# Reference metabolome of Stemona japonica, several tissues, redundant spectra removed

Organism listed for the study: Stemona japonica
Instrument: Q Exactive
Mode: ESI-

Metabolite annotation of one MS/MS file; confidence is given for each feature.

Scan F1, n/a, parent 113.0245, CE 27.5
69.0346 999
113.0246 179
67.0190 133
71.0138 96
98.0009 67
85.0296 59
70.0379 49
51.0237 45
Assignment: The ion is C5H5O3-.

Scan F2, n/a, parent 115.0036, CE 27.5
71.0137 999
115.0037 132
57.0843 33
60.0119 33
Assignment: C4H3O4-; most likely C4H4O4 as [M-H]-. No structure assigned.
Chance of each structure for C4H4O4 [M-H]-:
- 48% Fumaric acid, O=C(O)C=CC(=O)O
- 9% 2-oxooxetane-3-carboxylic acid, O=C(O)C1COC1=O
- 5% 2-methyl-3-oxooxirane-2-carboxylic acid, CC1(C(=O)O)OC1=O
- 38% none of these

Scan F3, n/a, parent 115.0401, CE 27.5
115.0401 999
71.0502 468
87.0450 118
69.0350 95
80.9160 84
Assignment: The ion is C5H7O3-.

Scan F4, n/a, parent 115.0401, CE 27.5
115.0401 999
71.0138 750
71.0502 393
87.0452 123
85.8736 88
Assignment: The ion is C5H7O3-.

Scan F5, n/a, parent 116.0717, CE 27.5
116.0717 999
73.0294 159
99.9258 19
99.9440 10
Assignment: The ion is C5H10NO2-.

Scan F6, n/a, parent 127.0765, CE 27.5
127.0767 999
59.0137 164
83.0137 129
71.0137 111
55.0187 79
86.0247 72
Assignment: C7H11O2-; most likely C7H12O2 as [M-H]-. No structure assigned.

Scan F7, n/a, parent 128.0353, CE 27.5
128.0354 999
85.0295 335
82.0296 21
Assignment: The ion is C5H6NO3-.

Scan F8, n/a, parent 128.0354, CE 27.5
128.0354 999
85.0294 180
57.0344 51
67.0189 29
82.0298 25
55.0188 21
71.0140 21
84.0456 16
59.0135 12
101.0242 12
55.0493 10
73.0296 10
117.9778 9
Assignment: The ion is C5H6NO3-.

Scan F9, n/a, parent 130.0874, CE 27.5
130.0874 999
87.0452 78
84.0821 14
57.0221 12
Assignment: The ion is C6H12NO2-.

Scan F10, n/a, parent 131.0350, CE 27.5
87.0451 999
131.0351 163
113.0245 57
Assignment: The ion is C5H7O4-. Class: Fatty Acyls.

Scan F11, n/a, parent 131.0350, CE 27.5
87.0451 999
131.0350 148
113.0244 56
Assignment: The ion is C5H7O4-. Class: Fatty Acyls.

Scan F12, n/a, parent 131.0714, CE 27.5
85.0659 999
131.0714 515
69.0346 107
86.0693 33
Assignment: The ion is C6H11O3-. Class: Fatty Acyls.

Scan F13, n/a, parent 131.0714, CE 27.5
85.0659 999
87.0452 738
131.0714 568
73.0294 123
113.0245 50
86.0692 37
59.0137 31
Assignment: The ion is C6H11O3-.

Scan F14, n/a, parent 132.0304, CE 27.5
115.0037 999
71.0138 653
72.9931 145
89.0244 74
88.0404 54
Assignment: [M-H]- of C4H7NO4: Aspartic acid, NC(CC(=O)O)C(=O)O. Class: Carboxylic acids and derivatives.
Chance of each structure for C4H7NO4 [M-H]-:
- 94% Aspartic acid, NC(CC(=O)O)C(=O)O
- 6% none of these

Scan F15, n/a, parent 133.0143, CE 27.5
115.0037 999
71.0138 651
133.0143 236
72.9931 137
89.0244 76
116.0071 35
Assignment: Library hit: Malic acid; C4H6O5; [M-H]-; OC(=O)C(O)CC(=O)O. Class: Organic acids and derivatives > Hydroxy acids and derivatives.

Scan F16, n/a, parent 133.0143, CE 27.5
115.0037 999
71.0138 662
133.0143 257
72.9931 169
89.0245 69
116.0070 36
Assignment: The ion is C4H5O5-. Class: Hydroxy acids and derivatives.

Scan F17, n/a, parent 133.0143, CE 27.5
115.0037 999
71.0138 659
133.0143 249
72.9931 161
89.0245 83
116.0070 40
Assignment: The ion is C4H5O5-. Class: Hydroxy acids and derivatives.

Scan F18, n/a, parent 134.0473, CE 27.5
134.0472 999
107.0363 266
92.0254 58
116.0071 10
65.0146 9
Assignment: [M-H]- of Adenine (C5H5N5); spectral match. Nc1nc[nH]c2ncnc1-2 A positional isomer or stereoisomer could give the same spectrum. (Organoheterocyclic compounds > Imidazopyrimidines)

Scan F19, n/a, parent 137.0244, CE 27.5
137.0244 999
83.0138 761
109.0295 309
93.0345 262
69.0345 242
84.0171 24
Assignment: C7H5O3-; most likely C7H6O3 as [M-H]-. No structure assigned.
Chance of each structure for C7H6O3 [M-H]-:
- 16% 3,5-Dihydroxybenzaldehyde, O=Cc1cc(O)cc(O)c1
- 11% 3,6-dihydroxycyclohepta-2,4,6-trien-1-one, O=c1cc(O)ccc(O)c1
- 7% O=c1ccc(O)ccc1O (in silico)
- 6% O=C1C=CC(O)=CC1=CO
- 60% none of these

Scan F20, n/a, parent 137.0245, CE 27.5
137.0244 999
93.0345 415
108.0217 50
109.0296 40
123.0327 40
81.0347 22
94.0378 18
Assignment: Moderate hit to 4-Hydroxybenzoic acid, O=C(O)c1ccc(O)cc1; C7H6O3 as [M-H]-. The formula is firmer than the structure. Class: Benzenoids > Benzene and substituted derivatives.

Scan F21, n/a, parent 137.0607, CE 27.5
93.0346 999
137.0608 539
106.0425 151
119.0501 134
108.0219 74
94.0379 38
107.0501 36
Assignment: The ion is C8H9O2-. Class: Phenols.

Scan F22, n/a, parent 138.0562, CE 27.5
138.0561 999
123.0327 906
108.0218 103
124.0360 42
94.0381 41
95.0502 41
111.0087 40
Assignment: The ion is C7H8NO2-.

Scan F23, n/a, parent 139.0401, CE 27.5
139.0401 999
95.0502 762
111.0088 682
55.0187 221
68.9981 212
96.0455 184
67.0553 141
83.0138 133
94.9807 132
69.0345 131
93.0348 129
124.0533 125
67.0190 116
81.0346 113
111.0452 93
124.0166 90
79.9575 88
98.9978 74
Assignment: The ion is C7H7O3-.

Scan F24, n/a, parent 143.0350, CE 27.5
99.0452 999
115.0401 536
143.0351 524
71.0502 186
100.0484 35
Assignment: The ion is C6H7O4-.

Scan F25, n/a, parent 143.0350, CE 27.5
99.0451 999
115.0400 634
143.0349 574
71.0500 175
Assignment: The ion is C6H7O4-.

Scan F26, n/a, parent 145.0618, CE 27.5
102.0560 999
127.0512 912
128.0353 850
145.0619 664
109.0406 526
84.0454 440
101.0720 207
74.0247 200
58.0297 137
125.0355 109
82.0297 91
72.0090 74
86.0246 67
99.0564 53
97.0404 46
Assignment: Glutamine, C5H10N2O3, [M-H]-, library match (level 2). SMILES N=C(O)CCC(N)C(=O)O. Compound class: Organic acids and derivatives / Carboxylic acids and derivatives.

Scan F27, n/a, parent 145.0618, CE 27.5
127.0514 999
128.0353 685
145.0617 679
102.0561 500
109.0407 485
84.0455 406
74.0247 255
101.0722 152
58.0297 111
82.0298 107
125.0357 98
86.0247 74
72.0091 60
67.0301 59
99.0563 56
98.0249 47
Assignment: [M-H]- of Glutamine (C5H10N2O3); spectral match. N=C(O)CCC(N)C(=O)O. Class: Organic acids and derivatives / Carboxylic acids and derivatives.

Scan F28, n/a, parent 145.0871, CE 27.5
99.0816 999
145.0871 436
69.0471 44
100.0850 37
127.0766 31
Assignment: The ion is C7H13O3-.

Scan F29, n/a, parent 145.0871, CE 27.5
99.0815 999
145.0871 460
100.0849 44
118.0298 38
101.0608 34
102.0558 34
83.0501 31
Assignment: The ion is C7H13O3-.
